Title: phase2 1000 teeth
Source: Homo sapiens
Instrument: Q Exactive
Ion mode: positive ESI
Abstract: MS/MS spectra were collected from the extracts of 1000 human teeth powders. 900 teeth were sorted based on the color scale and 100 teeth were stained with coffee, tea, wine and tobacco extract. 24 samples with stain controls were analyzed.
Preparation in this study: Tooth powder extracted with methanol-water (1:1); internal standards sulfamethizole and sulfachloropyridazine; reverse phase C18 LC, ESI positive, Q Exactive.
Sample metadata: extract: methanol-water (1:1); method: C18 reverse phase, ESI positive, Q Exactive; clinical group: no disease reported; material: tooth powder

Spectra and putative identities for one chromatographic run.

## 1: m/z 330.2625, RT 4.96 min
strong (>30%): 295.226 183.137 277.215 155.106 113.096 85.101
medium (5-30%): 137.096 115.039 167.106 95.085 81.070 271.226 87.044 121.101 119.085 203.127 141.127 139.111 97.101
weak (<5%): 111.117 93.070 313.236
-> Main product ions: 295.226 C18H31O3+, 277.215 C18H29O2+, 183.137 C11H19O2+, 155.106 C9H15O2+, 113.096 C7H13O+, 85.101 C6H13+. The ion is C18H36NO4+. Class: Fatty Acyls.

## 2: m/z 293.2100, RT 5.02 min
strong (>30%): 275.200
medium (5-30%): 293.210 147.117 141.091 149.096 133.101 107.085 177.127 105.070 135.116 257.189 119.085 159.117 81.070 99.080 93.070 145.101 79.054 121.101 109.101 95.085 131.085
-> Fragment formulas: 275.200 C18H27O2+, 149.096 C10H13O+, 147.117 C11H15+, 141.091 C8H13O2+, 133.101 C10H13+, 107.085 C8H11+. The ion is C18H29O3+.

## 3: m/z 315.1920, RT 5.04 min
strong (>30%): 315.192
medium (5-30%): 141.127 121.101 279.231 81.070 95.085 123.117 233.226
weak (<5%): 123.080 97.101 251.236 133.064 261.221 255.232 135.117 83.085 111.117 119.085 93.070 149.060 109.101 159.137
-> The ion is C18H28NaO3+. Another ion of the same compound would help confirm this.

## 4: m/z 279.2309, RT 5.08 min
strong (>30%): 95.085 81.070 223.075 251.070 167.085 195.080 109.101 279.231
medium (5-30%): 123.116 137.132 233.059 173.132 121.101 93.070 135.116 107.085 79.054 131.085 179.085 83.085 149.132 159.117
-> Fragment formulas: 123.116 C9H15+, 109.101 C8H13+, 95.085 C7H11+, 81.070 C6H9+. The ion is C18H31O2+.

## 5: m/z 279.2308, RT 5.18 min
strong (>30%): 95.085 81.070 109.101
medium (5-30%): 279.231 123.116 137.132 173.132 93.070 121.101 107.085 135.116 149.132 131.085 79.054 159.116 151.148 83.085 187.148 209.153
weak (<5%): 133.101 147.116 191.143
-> Main product ions: 109.101 C8H13+, 95.085 C7H11+, 81.070 C6H9+. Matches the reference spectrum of FA 18:3: C18H30O2, ion [M+H]+. Double-bond position and branching are not determined.
